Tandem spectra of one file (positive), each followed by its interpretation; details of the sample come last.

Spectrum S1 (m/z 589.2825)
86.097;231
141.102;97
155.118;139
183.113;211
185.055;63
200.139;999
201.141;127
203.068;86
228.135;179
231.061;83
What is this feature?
C24H41N6O11+; most likely C24H40N6O11 as [M+H]+. No structure assigned. RT = 3.2 min.
Possible structures for C24H40N6O11 [M+H]+ (probability): CCC(C)C(NC(=O)C(N)CC(N)=O)C(=O)NC(CC(=O)O)C(=O)NC(CC(=O)O)C(=O)NC(CC(C)C)C(=O)O (in silico), p=0.06; CC(C)CC(NC(=O)C(CC(=O)O)NC(=O)C(CC(=O)O)NC(=O)C(CC(C)C)NC(=O)C(N)CC(N)=O)C(=O)O (in silico), p=0.04; not listed, p=0.90
Annotated peaks: m/z 86.097 C5H12N+; m/z 141.102 C7H13N2O+; m/z 155.118 C8H15N2O+; m/z 183.113 C9H15N2O2+; m/z 185.055 C7H9N2O4+; m/z 200.139 C9H18N3O2+; m/z 203.068 C8H7N6O+; m/z 228.135 C10H18N3O3+; m/z 231.061 C8H11N2O6+

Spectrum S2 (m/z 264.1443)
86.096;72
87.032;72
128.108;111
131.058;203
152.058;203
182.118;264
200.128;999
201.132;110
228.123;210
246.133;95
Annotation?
C11H22NO6+; most likely C11H21NO6 as [M+H]+. No structure assigned. Likely class: Carboxylic acids and derivatives. RT = 0.5 min.
Possible structures for C11H21NO6 [M+H]+ (probability): CC(C)CC(NCC(=O)C(O)C(O)CO)C(=O)O, p=0.19; CC(C)CC(NCC1(O)OCC(O)C1O)C(=O)O (in silico), p=0.16; not listed, p=0.65
Annotated peaks: m/z 86.096 C5H12N+; m/z 182.118 C10H16NO2+ (CH6O4 lost); m/z 200.128 C10H18NO3+ (CH2O2 + H2O lost); m/z 228.123 C11H18NO4+ (2 H2O lost); m/z 246.133 C11H20NO5+ (H2O lost)

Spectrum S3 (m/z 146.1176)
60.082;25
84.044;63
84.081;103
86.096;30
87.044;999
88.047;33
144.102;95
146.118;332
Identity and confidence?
Composition C7H16NO2+; not identified further. RT = 0.3 min.
Annotated peaks: m/z 84.044 C4H6NO+ (C3H10O lost); m/z 84.081 C5H10N+ (C2H6O2 lost); m/z 87.044 C4H7O2+ (C3H9N lost); m/z 146.118 C7H16NO2+ precursor

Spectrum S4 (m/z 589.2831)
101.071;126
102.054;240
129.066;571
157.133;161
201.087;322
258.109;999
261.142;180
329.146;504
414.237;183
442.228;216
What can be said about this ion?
C24H41N6O11+; most likely C24H40N6O11 as [M+H]+. No structure assigned. Likely class: Carboxylic acids and derivatives. RT = 2.6 min.
Annotated peaks: m/z 101.071 C4H9N2O+; m/z 102.054 C4H8NO2+; m/z 129.066 C5H9N2O2+; m/z 157.133 C8H17N2O+; m/z 201.087 C8H13N2O4+; m/z 258.109 C10H16N3O5+; m/z 329.146 C13H21N4O6+; m/z 442.228 C18H36NO11+

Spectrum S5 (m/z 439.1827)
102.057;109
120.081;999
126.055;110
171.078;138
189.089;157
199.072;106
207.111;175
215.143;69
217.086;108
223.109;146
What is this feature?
C19H27N4O8+; most likely C19H26N4O8 as [M+H]+. No structure assigned. RT = 2.3 min.
Possible structures for C19H26N4O8 [M+H]+ (probability): NC(CCC(=O)O)C(=O)NC(CO)C(=O)NC(Cc1ccccc1)C(=O)NCC(=O)O (in silico), p=0.22; not listed, p=0.78
Annotated peaks: m/z 120.081 C8H10N+; m/z 126.055 C6H8NO2+; m/z 199.072 C8H11N2O4+; m/z 215.143 C15H19O+; m/z 217.086 C13H13O3+; m/z 223.109 C11H15N2O3+

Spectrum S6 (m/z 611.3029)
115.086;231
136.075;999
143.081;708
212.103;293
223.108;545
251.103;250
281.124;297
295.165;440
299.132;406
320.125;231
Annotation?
C27H43N6O10+; most likely C27H42N6O10 as [M+H]+. No structure assigned. RT = 3.2 min.
Possible structures for C27H42N6O10 [M+H]+ (probability): CC(C)CC(NC(=O)C(Cc1ccc(O)cc1)NC(=O)C(CO)NC(=O)C(CO)NC(=O)C(C)NC(=O)C(C)N)C(=O)O (in silico), p=0.10; CCC(C)C(NC(=O)C(Cc1ccc(O)cc1)NC(=O)C(CO)NC(=O)C(CO)NC(=O)C(C)NC(=O)C(C)N)C(=O)O (in silico), p=0.05; not listed, p=0.85
Annotated peaks: m/z 115.086 C5H11N2O+; m/z 136.075 C8H10NO+; m/z 143.081 C6H11N2O2+; m/z 212.103 C9H14N3O3+; m/z 223.108 C11H15N2O3+; m/z 251.103 C12H15N2O4+; m/z 281.124 C12H17N4O4+; m/z 295.165 C15H23N2O4+; m/z 320.125 C15H18N3O5+

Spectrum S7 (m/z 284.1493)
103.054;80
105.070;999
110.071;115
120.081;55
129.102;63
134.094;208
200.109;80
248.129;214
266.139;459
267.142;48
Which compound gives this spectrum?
C14H22NO5+; most likely C14H21NO5 as [M+H]+. No structure assigned. RT = 1.1 min.
Annotated peaks: m/z 103.054 C8H7+; m/z 105.070 C8H9+; m/z 120.081 C8H10N+; m/z 248.129 C14H18NO3+ (2 H2O lost); m/z 266.139 C14H20NO4+ (H2O lost)

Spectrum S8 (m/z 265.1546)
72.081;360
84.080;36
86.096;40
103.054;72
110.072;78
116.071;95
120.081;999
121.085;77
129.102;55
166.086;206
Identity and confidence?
C14H21N2O3+; most likely C14H20N2O3 as [M+H]+. No structure assigned. RT = 2.7 min.
Annotated peaks: m/z 72.081 C4H10N+; m/z 103.054 C8H7+; m/z 116.071 C5H10NO2+; m/z 120.081 C8H10N+; m/z 129.102 C6H13N2O+; m/z 166.086 C9H12NO2+ (C5H9NO lost)

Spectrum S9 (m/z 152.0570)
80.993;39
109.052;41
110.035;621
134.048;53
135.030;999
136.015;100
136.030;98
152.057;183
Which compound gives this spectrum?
Composition C5H6N5O+; not identified further. RT = 0.5 min.
Annotated peaks: m/z 110.035 C4H4N3O+ (CH2N2 lost); m/z 135.030 C5H3N4O+ (NH3 lost); m/z 152.057 C5H6N5O+ precursor

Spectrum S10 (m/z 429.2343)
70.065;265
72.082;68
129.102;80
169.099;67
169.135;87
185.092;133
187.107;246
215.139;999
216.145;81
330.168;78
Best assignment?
C19H33N4O7+; most likely C19H32N4O7 as [M+H]+. No structure assigned. RT = 2.6 min.
Possible structures for C19H32N4O7 [M+H]+ (probability): CC(C)C(N)C(=O)NC(CC(=O)O)C(=O)N1CCCC1C(=O)NC(C(=O)O)C(C)C (in silico), p=0.22; not listed, p=0.78
Annotated peaks: m/z 70.065 C4H8N+; m/z 129.102 C6H13N2O+; m/z 185.092 C8H13N2O3+; m/z 187.107 C8H15N2O3+; m/z 215.139 C10H19N2O3+

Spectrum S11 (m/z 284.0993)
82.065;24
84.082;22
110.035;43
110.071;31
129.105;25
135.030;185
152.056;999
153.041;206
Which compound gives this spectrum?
C10H14N5O5+; most likely C10H13N5O5 as [M+H]+. No structure assigned. Likely class: Purine nucleosides. RT = 0.5 min.
Possible structures for C10H13N5O5 [M+H]+ (probability): Guanosine, Nc1nc2c(ncn2C2OC(CO)C(O)C2O)c(=O)[nH]1, p=0.43; not listed, p=0.57
Annotated peaks: m/z 110.035 C4H4N3O+; m/z 135.030 C5H3N4O+; m/z 152.056 C5H6N5O+; m/z 153.041 C5H5N4O2+

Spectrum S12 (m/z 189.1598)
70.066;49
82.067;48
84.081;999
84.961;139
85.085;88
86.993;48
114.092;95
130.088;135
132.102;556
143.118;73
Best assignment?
Composition C9H21N2O2+; not identified further. RT = 0.2 min.
Possible structures for C9H20N2O2 [M]+ (probability): Nepsilon,nepsilon,nepsilon-trimethyllysine, C[N+](C)(C)CCCCC(N)C(=O)[O-], p=0.21; not listed, p=0.79
Annotated peaks: m/z 84.081 C5H10N+; m/z 114.092 C6H12NO+ (C3H9NO lost); m/z 132.102 C6H14NO2+ (C3H7N lost); m/z 143.118 C7H15N2O+ (C2H6O lost)

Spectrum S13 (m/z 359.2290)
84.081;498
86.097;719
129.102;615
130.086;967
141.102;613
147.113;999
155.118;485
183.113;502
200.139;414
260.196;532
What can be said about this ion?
C16H31N4O5+; most likely C16H30N4O5 as [M+H]+. No structure assigned. RT = 2.8 min.
Annotated peaks: m/z 84.081 C5H10N+; m/z 86.097 C5H12N+; m/z 129.102 C6H13N2O+; m/z 130.086 C6H12NO2+; m/z 141.102 C7H13N2O+; m/z 147.113 C6H15N2O2+; m/z 155.118 C8H15N2O+; m/z 183.113 C9H15N2O2+; m/z 200.139 C9H18N3O2+; m/z 260.196 C12H26N3O3+ (C4H5NO2 lost)

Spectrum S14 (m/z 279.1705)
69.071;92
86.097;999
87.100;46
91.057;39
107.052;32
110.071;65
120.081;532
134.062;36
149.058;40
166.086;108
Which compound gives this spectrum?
[M+H]+, C15H22N2O3, CC(C)CC(N)C(=O)NC(Cc1ccccc1)C(=O)O, H-Leu-Phe-OH [level 2] A positional isomer or stereoisomer could give the same spectrum. RT = 3.1 min.
Annotated peaks: m/z 86.097 C5H12N+; m/z 120.081 C8H10N+; m/z 166.086 C9H12NO2+

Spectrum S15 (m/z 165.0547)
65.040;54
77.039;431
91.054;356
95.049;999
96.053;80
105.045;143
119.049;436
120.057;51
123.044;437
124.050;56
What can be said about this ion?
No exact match. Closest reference: Tropic acid, O=C(O)C(CO)c1ccccc1 ([M+H-H2O]+ 149.0597), shifted by +15.9949 (+O). That gives C9H9O3+. Treat the relationship as a lead only. RT = 0.4 min.
Annotated peaks: m/z 77.039 C6H5+ (C3H4O3 lost); m/z 91.054 C7H7+ (C2H2O3 lost); m/z 95.049 C6H7O+ (C3H2O2 lost); m/z 119.049 C8H7O+ (CH2O2 lost); m/z 123.044 C7H7O2+ (C2H2O lost)

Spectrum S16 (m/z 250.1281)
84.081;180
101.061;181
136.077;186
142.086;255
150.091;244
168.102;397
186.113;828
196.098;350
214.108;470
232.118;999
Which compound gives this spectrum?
C10H20NO6+; most likely C10H19NO6 as [M+H]+. No structure assigned. RT = 0.3 min.
Possible structures for C10H19NO6 [M+H]+ (probability): O=C(O)CCCCNCC(=O)C(O)C(O)CO (in silico), p=0.06; O=C(O)CCCCNCC1(O)OCC(O)C1O, p=0.05; not listed, p=0.89
Annotated peaks: m/z 84.081 C5H10N+; m/z 142.086 C7H12NO2+; m/z 150.091 C9H12NO+; m/z 168.102 C9H14NO2+ (CH6O4 lost); m/z 186.113 C9H16NO3+ (CH2O2 + H2O lost); m/z 196.098 C10H14NO3+ (3 H2O lost); m/z 214.108 C10H16NO4+ (2 H2O lost); m/z 232.118 C10H18NO5+ (H2O lost)

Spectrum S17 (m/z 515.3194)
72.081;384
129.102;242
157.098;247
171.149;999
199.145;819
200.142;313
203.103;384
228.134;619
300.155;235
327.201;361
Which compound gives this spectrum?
C23H43N6O7+; most likely C23H42N6O7 as [M+H]+. No structure assigned. RT = 2.8 min.
Possible structures for C23H42N6O7 [M+H]+ (probability): CC(NC(=O)C(NC(=O)CNC(=O)C(C)NC(=O)C(NC(=O)C(N)C(C)C)C(C)C)C(C)C)C(=O)O (in silico), p=0.17; not listed, p=0.83
Annotated peaks: m/z 72.081 C4H10N+; m/z 129.102 C6H13N2O+; m/z 157.098 C7H13N2O2+; m/z 171.149 C9H19N2O+; m/z 199.145 C10H19N2O2+; m/z 203.103 C8H15N2O4+; m/z 228.134 C10H18N3O3+; m/z 300.155 C13H22N3O5+

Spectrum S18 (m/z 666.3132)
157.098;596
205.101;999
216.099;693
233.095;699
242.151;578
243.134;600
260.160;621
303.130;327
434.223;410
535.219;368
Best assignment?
C26H48N7O11S+; most likely C26H47N7O11S as [M+H]+. No structure assigned. RT = 2.9 min.
Annotated peaks: m/z 157.098 C7H13N2O2+; m/z 233.095 C9H17N2O3S+; m/z 243.134 C11H19N2O4+; m/z 260.160 C11H22N3O4+; m/z 303.130 C11H19N4O6+; m/z 535.219 C20H35N6O9S+

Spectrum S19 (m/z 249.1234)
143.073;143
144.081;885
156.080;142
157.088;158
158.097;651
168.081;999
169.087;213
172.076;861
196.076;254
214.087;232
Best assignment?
C13H17N2O3+; most likely C13H16N2O3 as [M+H]+. No structure assigned. RT = 2.1 min.
Possible structures for C13H16N2O3 [M+H]+ (probability): 2-amino-3-[2-(2-hydroxyethyl)-1H-indol-3-yl]propanoic acid, NC(Cc1c(CCO)[nH]c2ccccc12)C(=O)O, p=0.26; NC(CC12COCC1Nc1ccccc12)C(=O)O, p=0.06; NC(CC12CCOC1Nc1ccccc12)C(=O)O, p=0.04; NC(CC12OCCC1Nc1ccccc12)C(=O)O, p=0.04; not listed, p=0.60
Annotated peaks: m/z 143.073 C10H9N+•; m/z 144.081 C10H10N+; m/z 156.080 C11H10N+ (C2H7NO3 lost); m/z 157.088 C11H11N+•; m/z 158.097 C11H12N+ (C2H5NO3 lost); m/z 168.081 C12H10N+ (CH7NO3 lost); m/z 172.076 C11H10NO+ (C2H7NO2 lost); m/z 196.076 C13H10NO+ (2 H2O + NH3 lost)

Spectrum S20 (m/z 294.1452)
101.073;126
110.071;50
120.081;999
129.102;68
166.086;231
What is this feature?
C14H20N3O4+; most likely C14H19N3O4 as [M+H]+. No structure assigned. RT = 2.2 min.
Annotated peaks: m/z 110.071 C5H8N3+; m/z 120.081 C8H10N+; m/z 129.102 C6H13N2O+; m/z 166.086 C9H12NO2+

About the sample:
Sample origin: Acinonyx jubatus
Acquired on: maXis
Run details: material: feces; method: C18 UHPLC, maXis Q-TOF, positive mode; treatment: beef-only diet; extract: 50% methanol
Project: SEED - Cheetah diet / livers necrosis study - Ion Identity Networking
